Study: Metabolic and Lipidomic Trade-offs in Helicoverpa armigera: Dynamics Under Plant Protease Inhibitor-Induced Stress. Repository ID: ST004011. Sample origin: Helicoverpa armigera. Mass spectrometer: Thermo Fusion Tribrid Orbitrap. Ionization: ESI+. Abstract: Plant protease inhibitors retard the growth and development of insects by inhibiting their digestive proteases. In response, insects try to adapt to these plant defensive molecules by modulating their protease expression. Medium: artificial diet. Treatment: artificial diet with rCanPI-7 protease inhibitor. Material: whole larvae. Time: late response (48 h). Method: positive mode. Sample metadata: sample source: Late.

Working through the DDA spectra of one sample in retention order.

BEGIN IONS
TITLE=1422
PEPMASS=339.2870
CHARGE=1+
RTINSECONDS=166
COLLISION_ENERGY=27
79.0536 6 C6H7+
81.0695 36 C6H9+
83.0851 37 C6H11+
84.0800 4
85.1005 8 C6H13+
93.0695 16 C7H9+
95.0851 55 C7H11+
97.0642 7 C6H9O+
97.1007 42 C7H13+
107.0850 20 C8H11+
109.1006 34 C8H13+
111.0796 9 C7H11O+
111.1164 15 C8H15+
121.1004 41 C9H13+
123.1159 9 C9H15+
125.0953 6 C8H13O+
135.1159 36 C10H15+
137.1316 4 C10H17+
139.1109 5 C9H15O+
148.8372 7
148.8481 9
149.1315 15 C11H17+ loss of C10H22O3
151.1471 4 C11H19+ loss of C10H20O3
153.1261 7 C10H17O+ loss of C11H22O2
163.1468 7 C12H19+ loss of C9H20O3
247.2403 5 C18H31+ loss of C3H8O3
322.3089 4
339.2870 100 C21H39O3+ precursor
END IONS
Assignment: The ion is C21H39O3+. Class: Glycerolipids. Possibly formed in the source. (p = 1.00)

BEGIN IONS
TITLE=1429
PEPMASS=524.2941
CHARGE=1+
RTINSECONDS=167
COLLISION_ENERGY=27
88.0389 7 C3H6NO2+
106.0493 5 C3H8NO3+
155.0094 6 C3H8O5P+
184.0721 4 C5H15NO4P+
186.0763 4
265.2508 6 C18H33O+
339.2869 100 C21H39O3+ loss of C3H8NO6P
END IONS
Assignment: The ion is C24H47NO9P+. Class: Glycerophospholipids. (p = 1.00)

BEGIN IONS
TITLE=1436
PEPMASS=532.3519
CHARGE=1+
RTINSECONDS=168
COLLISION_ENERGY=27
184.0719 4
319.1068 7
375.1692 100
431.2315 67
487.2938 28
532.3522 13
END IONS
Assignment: Unknown.

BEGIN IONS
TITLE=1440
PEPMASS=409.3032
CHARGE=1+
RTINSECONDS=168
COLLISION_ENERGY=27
83.0600 9 C4H7N2+
84.0440 14 C4H6NO+
95.0851 5 C7H11+
101.0704 8 C4H9N2O+
102.0544 5 C4H8NO2+
129.0652 50 C5H9N2O2+
130.0491 100 C5H8NO3+
147.0755 47 C5H11N2O3+
263.2351 8 C18H31O+ loss of C5H10N2O3
END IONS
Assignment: Ion C23H41N2O4+, likely [M+H]+ of C23H40N2O4; structure open. Class: Carboxylic acids and derivatives. (p = 0.92)

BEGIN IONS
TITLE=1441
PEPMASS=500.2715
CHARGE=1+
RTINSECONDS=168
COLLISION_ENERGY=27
120.9654 27
164.0072 34 C2H8NNaO4P+
337.2713 49
359.2531 13 C21H36NaO3+ loss of C2H8NO4P
439.2189 13 C21H37NaO6P+ loss of C2H7NO
457.2294 100 C21H39NaO7P+ loss of C2H5N
500.2712 14 C23H44NNaO7P+ precursor
END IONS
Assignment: [M+Na]+ of LPE 18:2, C23H44NO7P. (p = 0.97)

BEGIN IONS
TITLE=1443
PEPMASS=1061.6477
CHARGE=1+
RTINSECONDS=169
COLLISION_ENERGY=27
86.0959 8 C5H12N+
104.1064 31 C5H14NO+
146.9808 26 C2H5NaO4P+
337.2714 9
359.2529 6
483.2448 100
542.3181 79
END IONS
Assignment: The ion is C52H100N2NaO14P2+. Class: Glycerophospholipids. (p = 0.91)

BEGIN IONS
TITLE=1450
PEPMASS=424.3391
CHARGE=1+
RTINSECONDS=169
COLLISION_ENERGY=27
83.0851 4 C6H11+
85.0280 77 C4H5O2+
97.1007 4 C7H13+
144.1012 4 C7H14NO2+
424.3391 100 C25H46NO4+ precursor
END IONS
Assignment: The ion is C25H46NO4+. Class: Fatty Acyls. (p = 1.00)

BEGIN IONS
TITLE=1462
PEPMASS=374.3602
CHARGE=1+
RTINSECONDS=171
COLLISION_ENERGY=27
312.3237 28 C20H42NO+ loss of C2H6O2
356.3496 2 C22H46NO2+ loss of H2O
374.3600 100 C22H48NO3+ precursor
END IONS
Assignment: Ion C22H48NO3+, likely [M+H]+ of C22H47NO3; structure open. (p = 0.96).
Structure candidates for C22H47NO3 [M+H]+, most likely first: 0.41 2-[hexadecyl-[2-(2-hydroxyethoxy)ethyl]amino]ethanol, CCCCCCCCCCCCCCCCN(CCO)CCOCCO; 0.59 not listed

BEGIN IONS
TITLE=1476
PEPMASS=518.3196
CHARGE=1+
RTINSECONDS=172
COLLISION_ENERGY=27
86.0960 18 C5H12N+
146.9809 100 C2H5NaO4P+
147.0792 5 C10H11O+
313.2715 62 C19H37O3+
459.2452 99 C21H41NaO7P+ loss of C3H9N
518.3183 29 C24H50NNaO7P+ precursor
END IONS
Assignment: The ion is C24H50NNaO7P+. Class: Glycerophospholipids. (p = 1.00)

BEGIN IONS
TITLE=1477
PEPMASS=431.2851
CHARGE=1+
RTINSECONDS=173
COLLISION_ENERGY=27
123.0521 2 C4H8N2NaO+
151.0468 5 C5H8N2NaO2+
152.0308 6 C5H7NNaO3+
169.0248 1
169.0572 9 C5H10N2NaO3+
284.2328 1 C18H31NNa+ loss of C5H9NO4
319.1069 1
375.1684 1
386.2640 1 C22H37NNaO3+ loss of CH3NO
414.2582 8 C23H37NNaO4+ loss of NH3
431.2847 100 C23H40N2NaO4+ precursor
END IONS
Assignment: Ion C23H40N2NaO4+, likely [M+Na]+ of C23H40N2O4; structure open. Class: Carboxylic acids and derivatives. (p = 0.99)

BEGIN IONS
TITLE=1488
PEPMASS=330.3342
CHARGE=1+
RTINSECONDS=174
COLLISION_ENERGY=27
88.0752 2
102.0908 1
106.0857 2
312.3238 4 C20H42NO+ loss of H2O
330.3342 100 C20H44NO2+ precursor
END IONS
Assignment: The ion is C20H44NO2+. Class: Fatty Acyls. (p = 1.00)

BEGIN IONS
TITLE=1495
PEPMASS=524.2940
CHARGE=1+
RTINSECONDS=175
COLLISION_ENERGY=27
88.0388 7 C3H6NO2+
106.0493 5 C3H8NO3+
155.0094 7 C3H8O5P+
265.2506 6 C18H33O+
339.2868 100 C21H39O3+ loss of C3H8NO6P
352.2820 5 C21H38NO3+ loss of C3H9O6P
END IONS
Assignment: The ion is C24H47NO9P+. Class: Glycerophospholipids. (p = 1.00)

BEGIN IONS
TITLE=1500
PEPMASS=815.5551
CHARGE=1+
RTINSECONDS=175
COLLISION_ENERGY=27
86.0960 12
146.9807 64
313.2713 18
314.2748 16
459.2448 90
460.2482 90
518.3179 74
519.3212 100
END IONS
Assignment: Unassigned.

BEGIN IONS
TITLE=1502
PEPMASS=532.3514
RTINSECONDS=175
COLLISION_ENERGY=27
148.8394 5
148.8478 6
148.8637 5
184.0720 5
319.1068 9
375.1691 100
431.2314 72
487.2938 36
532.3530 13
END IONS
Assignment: Unassigned.

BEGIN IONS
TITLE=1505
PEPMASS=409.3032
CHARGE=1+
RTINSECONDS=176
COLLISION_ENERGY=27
81.0695 5 C6H9+
83.0599 9 C4H7N2+
84.0439 14 C4H6NO+
95.0851 5 C7H11+
101.0704 9 C4H9N2O+
102.0544 4 C4H8NO2+
129.0651 49 C5H9N2O2+
130.0490 100 C5H8NO3+
147.0755 46 C5H11N2O3+
263.2351 7 C18H31O+ loss of C5H10N2O3
END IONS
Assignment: Ion C23H41N2O4+, likely [M+H]+ of C23H40N2O4; structure open. Class: Carboxylic acids and derivatives. (p = 0.92)

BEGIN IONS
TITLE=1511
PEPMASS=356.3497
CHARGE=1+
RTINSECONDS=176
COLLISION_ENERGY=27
88.0753 1 C4H10NO+
106.0857 2 C4H12NO2+
338.3395 3 C22H44NO+ loss of H2O
356.3499 100 C22H46NO2+ precursor
END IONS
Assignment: The ion is C22H46NO2+. (p = 1.00).
Structure candidates, most likely first: 0.41 n-oleyldiethanolamine, CCCCCCCCC=CCCCCCCCCN(CCO)CCO as [M+H]+; 0.19 16-cyclohexylhexadecanoic acid, O=C(O)CCCCCCCCCCCCCCCC1CCCCC1 as [M+NH4]+; 0.40 not listed

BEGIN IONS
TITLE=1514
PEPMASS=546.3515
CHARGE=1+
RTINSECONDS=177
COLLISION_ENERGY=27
104.1064 11 C5H14NO+
184.0720 100 C5H15NO4P+
207.9966 5
END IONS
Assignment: The ion is C28H53NO7P+. Class: Glycerophospholipids. (p = 0.99)

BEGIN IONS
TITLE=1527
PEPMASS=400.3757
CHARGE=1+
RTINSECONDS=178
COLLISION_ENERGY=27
85.0279 5 C4H5O2+
88.0752 2 C4H10NO+
338.3392 22 C22H44NO+ loss of C2H6O2
382.3650 2 C24H48NO2+ loss of H2O
400.3754 100 C24H50NO3+ precursor
END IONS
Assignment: The ion is C24H50NO3+. (p = 0.91).
Structure candidates for C24H49NO3 [M+H]+, most likely first: 0.20 CCCCCCCCC=CCCCCCCCCN(CCO)CCOCCO; 0.05 N,N-bis(2-hydroxyethyl)icosanamide, CCCCCCCCCCCCCCCCCCCC(=O)N(CCO)CCO; 0.75 not listed

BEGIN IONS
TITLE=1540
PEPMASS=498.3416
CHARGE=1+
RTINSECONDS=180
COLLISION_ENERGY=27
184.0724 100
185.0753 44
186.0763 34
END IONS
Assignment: Unknown.

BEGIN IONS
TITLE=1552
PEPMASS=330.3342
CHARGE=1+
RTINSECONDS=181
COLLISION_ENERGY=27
88.0753 2
102.0908 1
106.0857 2
312.3239 4 C20H42NO+ loss of H2O
330.3344 100 C20H44NO2+ precursor
END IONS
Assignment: The ion is C20H44NO2+. Class: Fatty Acyls. (p = 1.00)

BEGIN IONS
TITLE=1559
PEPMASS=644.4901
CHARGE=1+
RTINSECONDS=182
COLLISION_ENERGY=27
87.0436 6 C4H7O2+
89.0592 86 C4H9O2+
133.0851 100 C6H13O3+
177.1109 30 C8H17O4+
221.1368 6 C10H21O5+
459.2768 14 C20H43O11+ loss of C12H27N
END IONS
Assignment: Ion C32H70NO11+, likely [M+NH4]+ of C32H66O11; structure open. Class: Organooxygen compounds. (p = 0.90).
Structure candidates for C32H66O11 [M+NH4]+, most likely first: 0.37 CCCCCCCCCCCCOCCOCCOCCOCCOCCOCCOCCOCCOCCOCCO; 0.06 CC(C)CC(C)CC(CC(C)C)OCCOCCOCCOCCOCCOCCOCCOCCOCCOCCO; 0.04 CCCCCCCCCCC(C)OCCOCCOCCOCCOCCOCCOCCOCCOCCOCCO (in silico); 0.53 not listed

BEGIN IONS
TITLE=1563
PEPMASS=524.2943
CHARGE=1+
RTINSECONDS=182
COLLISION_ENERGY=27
88.0388 7 C3H6NO2+
106.0493 4 C3H8NO3+
155.0094 5 C3H8O5P+
265.2508 5 C18H33O+
339.2868 100 C21H39O3+ loss of C3H8NO6P
END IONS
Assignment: The ion is C24H47NO9P+. Class: Glycerophospholipids. (p = 1.00)
